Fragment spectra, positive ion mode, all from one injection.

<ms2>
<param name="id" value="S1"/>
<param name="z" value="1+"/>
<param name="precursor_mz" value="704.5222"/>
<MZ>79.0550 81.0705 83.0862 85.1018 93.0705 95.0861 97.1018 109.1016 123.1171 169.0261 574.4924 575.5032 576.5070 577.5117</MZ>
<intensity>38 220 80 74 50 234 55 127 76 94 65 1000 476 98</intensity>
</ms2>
Ion formula C38H75NO8P+; adduct and structure open. Likely class: Glycerophospholipids. Retention time: 399 s.
Peak formulas, by exact mass: 81.0705 = C6H9+; 83.0862 = C6H11+; 85.1018 = C6H13+; 93.0705 = C7H9+; 95.0861 = C7H11+; 97.1018 = C7H13+; 109.1016 = C8H13+; 123.1171 = C9H15+; 169.0261 = C4H10O5P+; 575.5032 = C37H67O4+

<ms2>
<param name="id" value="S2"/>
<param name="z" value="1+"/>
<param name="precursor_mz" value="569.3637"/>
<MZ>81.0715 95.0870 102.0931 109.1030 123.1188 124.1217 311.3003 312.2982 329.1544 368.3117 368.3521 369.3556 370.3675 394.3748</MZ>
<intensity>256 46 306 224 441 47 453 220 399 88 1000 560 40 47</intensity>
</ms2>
Unknown. Retention time: 398 s.

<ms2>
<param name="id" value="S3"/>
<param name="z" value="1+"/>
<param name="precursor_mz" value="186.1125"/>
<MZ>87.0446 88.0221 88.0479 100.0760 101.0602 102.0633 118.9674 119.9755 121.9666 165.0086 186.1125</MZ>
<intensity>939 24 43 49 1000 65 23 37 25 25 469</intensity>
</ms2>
Ion formula C9H16NO3+; adduct and structure open. Retention time: 412 s.
Peak formulas, by exact mass: 87.0446 = C4H7O2+ (C5H9NO lost); 100.0760 = C5H10NO+ (C4H6O2 lost); 101.0602 = C5H9O2+ (C4H7NO lost); 186.1125 = C9H16NO3+ (precursor)

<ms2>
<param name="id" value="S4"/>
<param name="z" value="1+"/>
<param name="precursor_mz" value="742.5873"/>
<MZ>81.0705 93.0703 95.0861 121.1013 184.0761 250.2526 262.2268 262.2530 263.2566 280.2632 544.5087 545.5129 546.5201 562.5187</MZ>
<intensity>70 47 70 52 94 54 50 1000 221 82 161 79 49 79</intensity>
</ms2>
Lipid HexCer 36:2;O3 (C42H79NO9, [M+H]+); chains and positions are not fixed. Retention time: 418 s.
Peak formulas, by exact mass: 81.0705 = C6H9+; 93.0703 = C7H9+; 95.0861 = C7H11+; 121.1013 = C9H13+; 184.0761 = C12H10NO+; 250.2526 = C17H32N+; 262.2530 = C18H32N+; 280.2632 = C18H34NO+; 544.5087 = C36H66NO2+; 562.5187 = C36H68NO3+

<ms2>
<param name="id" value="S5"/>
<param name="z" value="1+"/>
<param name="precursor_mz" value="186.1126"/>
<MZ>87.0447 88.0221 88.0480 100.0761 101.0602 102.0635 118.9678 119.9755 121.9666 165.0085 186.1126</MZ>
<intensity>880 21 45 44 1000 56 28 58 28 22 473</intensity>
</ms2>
Ion formula C9H16NO3+; adduct and structure open. Retention time: 400 s.
Peak formulas, by exact mass: 87.0447 = C4H7O2+ (C5H9NO lost); 100.0761 = C5H10NO+ (C4H6O2 lost); 101.0602 = C5H9O2+ (C4H7NO lost); 186.1126 = C9H16NO3+ (precursor)

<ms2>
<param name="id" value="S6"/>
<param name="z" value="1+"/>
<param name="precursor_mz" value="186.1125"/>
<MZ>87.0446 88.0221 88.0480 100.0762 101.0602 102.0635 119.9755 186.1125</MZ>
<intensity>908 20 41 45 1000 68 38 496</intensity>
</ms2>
Ion formula C9H16NO3+; adduct and structure open. Retention time: 418 s.
Peak formulas, by exact mass: 87.0446 = C4H7O2+ (C5H9NO lost); 100.0762 = C5H10NO+ (C4H6O2 lost); 101.0602 = C5H9O2+ (C4H7NO lost); 186.1125 = C9H16NO3+ (precursor)

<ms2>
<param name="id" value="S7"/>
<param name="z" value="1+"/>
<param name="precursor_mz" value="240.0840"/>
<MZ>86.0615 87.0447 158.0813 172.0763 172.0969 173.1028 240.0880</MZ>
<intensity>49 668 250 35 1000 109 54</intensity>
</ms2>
Ion C9H15NNaO5+, likely [M+Na]+ of C9H15NO5; structure open. Likely class: Carboxylic acids and derivatives. This ion alone may not settle the call. Retention time: 418 s.
Peak formulas, by exact mass: 87.0447 = C4H7O2+; 158.0813 = C7H12NO3+ (C2H3NaO2 lost); 172.0969 = C8H14NO3+ (CHNaO2 lost)

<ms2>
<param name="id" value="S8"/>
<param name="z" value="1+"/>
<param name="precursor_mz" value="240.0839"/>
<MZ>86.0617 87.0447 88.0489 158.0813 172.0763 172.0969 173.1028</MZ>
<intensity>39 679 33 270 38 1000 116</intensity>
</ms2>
Ion C9H15NNaO5+, likely [M+Na]+ of C9H15NO5; structure open. This ion alone may not settle the call. Retention time: 404 s.
Peak formulas, by exact mass: 87.0447 = C4H7O2+; 158.0813 = C7H12NO3+ (C2H3NaO2 lost); 172.0969 = C8H14NO3+ (CHNaO2 lost)

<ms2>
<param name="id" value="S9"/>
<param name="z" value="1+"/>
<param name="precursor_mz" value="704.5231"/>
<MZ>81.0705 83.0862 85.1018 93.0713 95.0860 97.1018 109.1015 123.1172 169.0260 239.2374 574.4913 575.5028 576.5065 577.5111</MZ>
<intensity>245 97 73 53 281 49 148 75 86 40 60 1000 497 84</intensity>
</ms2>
Ion formula C38H75NO8P+; adduct and structure open. Likely class: Glycerophospholipids. Retention time: 405 s.
Peak formulas, by exact mass: 81.0705 = C6H9+; 83.0862 = C6H11+; 85.1018 = C6H13+; 95.0860 = C7H11+; 97.1018 = C7H13+; 109.1015 = C8H13+; 123.1172 = C9H15+; 169.0260 = C4H10O5P+; 575.5028 = C37H67O4+

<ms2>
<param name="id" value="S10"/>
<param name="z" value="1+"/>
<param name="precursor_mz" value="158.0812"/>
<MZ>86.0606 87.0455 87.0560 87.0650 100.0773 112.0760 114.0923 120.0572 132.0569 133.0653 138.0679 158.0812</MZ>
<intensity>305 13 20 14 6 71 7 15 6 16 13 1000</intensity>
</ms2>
Ion formula C7H12NO3+; adduct and structure open. Retention time: 409 s.
Peak formulas, by exact mass: 86.0606 = C4H8NO+ (C3H4O2 lost); 112.0760 = C6H10NO+ (CH2O2 lost); 158.0812 = C7H12NO3+ (precursor)

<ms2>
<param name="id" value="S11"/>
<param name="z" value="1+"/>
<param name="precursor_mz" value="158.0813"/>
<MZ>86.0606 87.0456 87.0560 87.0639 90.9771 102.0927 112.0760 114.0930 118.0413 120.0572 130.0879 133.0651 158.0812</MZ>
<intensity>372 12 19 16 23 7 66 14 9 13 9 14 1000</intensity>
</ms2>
Ion formula C7H12NO3+; adduct and structure open. Retention time: 403 s.
Peak formulas, by exact mass: 86.0606 = C4H8NO+ (C3H4O2 lost); 112.0760 = C6H10NO+ (CH2O2 lost); 158.0812 = C7H12NO3+ (precursor)

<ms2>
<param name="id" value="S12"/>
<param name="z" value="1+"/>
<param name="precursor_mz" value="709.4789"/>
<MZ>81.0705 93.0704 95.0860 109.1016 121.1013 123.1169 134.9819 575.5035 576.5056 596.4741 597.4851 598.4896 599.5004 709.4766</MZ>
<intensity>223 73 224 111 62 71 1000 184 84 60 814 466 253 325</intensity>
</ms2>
Ion C38H71NaO8P+, likely [M+Na]+ of C38H71O8P; structure open. Likely class: Glycerophospholipids. Retention time: 419 s.
Candidates for C38H71O8P [M+Na]+, with the chance of each: CCCCCC=CCC=CCCCCCCCC(=O)OC(COC(=O)CCCCCCCCCCCCCCC)COP(=O)(O)OC 0.30; CCCCCC=CCC=CCCCCCCCC(=O)OCC(COP(=O)(O)OC)OC(=O)CCCCCCCCCCCCCCC (in silico) 0.05; CCCCCCC=CCC=CCCCCCCCC(=O)OC(COC(=O)CCCCCCCCCCCCCC)COP(=O)(O)OC 0.04; CCCCCC=CCC=CCCCCCCCCCC(=O)OC(COC(=O)CCCCCCCCCCCCC)COP(=O)(O)OC 0.03; something else 0.58
Peak formulas, by exact mass: 81.0705 = C6H9+; 93.0704 = C7H9+; 95.0860 = C7H11+; 109.1016 = C8H13+; 121.1013 = C9H13+; 123.1169 = C9H15+; 134.9819 = CH5NaO4P+; 599.5004 = C37H68NaO4+; 709.4766 = C38H71NaO8P+ (precursor)

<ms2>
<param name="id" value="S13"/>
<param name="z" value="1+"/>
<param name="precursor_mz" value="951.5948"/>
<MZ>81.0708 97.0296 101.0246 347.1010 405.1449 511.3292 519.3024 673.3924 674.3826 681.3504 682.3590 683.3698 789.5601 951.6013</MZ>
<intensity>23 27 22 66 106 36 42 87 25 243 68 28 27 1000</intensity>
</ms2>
No annotation. Retention time: 402 s.

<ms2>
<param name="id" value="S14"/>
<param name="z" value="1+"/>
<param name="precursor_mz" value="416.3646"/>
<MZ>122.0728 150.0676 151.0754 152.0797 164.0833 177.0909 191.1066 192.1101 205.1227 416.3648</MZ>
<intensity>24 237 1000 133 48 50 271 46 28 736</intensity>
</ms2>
No confident match or formula. Retention time: 413 s.

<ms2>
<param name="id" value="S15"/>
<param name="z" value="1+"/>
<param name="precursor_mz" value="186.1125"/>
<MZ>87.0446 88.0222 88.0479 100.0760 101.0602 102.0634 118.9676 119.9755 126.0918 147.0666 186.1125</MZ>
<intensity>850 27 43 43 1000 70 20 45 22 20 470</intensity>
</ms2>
Ion formula C9H16NO3+; adduct and structure open. Retention time: 406 s.
Peak formulas, by exact mass: 87.0446 = C4H7O2+ (C5H9NO lost); 100.0760 = C5H10NO+ (C4H6O2 lost); 101.0602 = C5H9O2+ (C4H7NO lost); 186.1125 = C9H16NO3+ (precursor)

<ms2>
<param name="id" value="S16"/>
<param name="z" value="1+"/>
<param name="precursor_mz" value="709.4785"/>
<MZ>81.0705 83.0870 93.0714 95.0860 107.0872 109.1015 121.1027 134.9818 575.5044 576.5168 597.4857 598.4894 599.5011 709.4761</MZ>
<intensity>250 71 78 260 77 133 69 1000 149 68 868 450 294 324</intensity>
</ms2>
Ion C38H71NaO8P+, likely [M+Na]+ of C38H71O8P; structure open. Retention time: 413 s.
Candidates for C38H71O8P [M+Na]+, with the chance of each: CCCCCC=CCC=CCCCCCCCC(=O)OC(COC(=O)CCCCCCCCCCCCCCC)COP(=O)(O)OC 0.30; CCCCCC=CCC=CCCCCCCCC(=O)OCC(COP(=O)(O)OC)OC(=O)CCCCCCCCCCCCCCC (in silico) 0.05; CCCCCCC=CCC=CCCCCCCCC(=O)OC(COC(=O)CCCCCCCCCCCCCC)COP(=O)(O)OC 0.04; CCCCCC=CCC=CCCCCCCCCCC(=O)OC(COC(=O)CCCCCCCCCCCCC)COP(=O)(O)OC 0.03; something else 0.58
Peak formulas, by exact mass: 81.0705 = C6H9+; 95.0860 = C7H11+; 109.1015 = C8H13+; 134.9818 = CH5NaO4P+; 599.5011 = C37H68NaO4+; 709.4761 = C38H71NaO8P+ (precursor)

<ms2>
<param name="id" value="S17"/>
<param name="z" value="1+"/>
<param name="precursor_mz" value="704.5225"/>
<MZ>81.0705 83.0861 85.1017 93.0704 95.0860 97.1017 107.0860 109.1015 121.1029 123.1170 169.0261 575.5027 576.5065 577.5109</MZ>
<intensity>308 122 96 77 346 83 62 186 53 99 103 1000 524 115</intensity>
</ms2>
Ion formula C38H75NO8P+; adduct and structure open. Likely class: Glycerophospholipids. Retention time: 412 s.
Peak formulas, by exact mass: 81.0705 = C6H9+; 83.0861 = C6H11+; 85.1017 = C6H13+; 93.0704 = C7H9+; 95.0860 = C7H11+; 97.1017 = C7H13+; 107.0860 = C8H11+; 109.1015 = C8H13+; 123.1170 = C9H15+; 169.0261 = C4H10O5P+; 575.5027 = C37H67O4+

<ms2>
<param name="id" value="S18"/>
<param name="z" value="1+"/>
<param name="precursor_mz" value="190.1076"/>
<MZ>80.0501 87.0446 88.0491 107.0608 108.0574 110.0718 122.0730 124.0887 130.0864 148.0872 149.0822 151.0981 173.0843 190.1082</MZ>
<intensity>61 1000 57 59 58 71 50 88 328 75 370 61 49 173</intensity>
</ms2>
Ion formula C8H16NO4+; adduct and structure open. Retention time: 404 s.
Peak formulas, by exact mass: 80.0501 = C5H6N+; 87.0446 = C4H7O2+; 130.0864 = C6H12NO2+ (C2H4O2 lost); 149.0822 = C6H13O4+ (C2H3N lost); 190.1082 = C8H16NO4+ (precursor)

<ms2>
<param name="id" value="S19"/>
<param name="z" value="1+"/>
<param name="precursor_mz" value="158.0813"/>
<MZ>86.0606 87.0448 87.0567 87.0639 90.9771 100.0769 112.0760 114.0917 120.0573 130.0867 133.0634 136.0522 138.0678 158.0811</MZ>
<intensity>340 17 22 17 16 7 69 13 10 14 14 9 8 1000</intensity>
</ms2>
Ion formula C7H12NO3+; adduct and structure open. Retention time: 397 s.
Peak formulas, by exact mass: 86.0606 = C4H8NO+ (C3H4O2 lost); 87.0448 = C4H7O2+ (C3H5NO lost); 112.0760 = C6H10NO+ (CH2O2 lost); 158.0811 = C7H12NO3+ (precursor)

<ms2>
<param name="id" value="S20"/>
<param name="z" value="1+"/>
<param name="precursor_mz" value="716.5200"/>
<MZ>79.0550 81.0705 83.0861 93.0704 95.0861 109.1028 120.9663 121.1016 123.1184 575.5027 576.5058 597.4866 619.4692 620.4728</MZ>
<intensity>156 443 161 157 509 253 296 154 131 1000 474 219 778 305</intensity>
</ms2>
Lipid: PE 34:2 (C39H74NO8P, [M+H]+). Retention time: 420 s.
Peak formulas, by exact mass: 79.0550 = C6H7+; 81.0705 = C6H9+; 83.0861 = C6H11+; 93.0704 = C7H9+; 95.0861 = C7H11+; 121.1016 = C9H13+; 575.5027 = C37H67O4+; 597.4866 = C32H70O7P+; 619.4692 = C34H68O7P+ (C5H7NO lost)

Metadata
Sample origin: Zea mays
Mass spectrometer: Q-Exactive
Health: healthy
Method: Q-Exactive LC-MS/MS
Title: 3D-Maize I
Tags: Maize, Metabolomics, LC-MS/MS
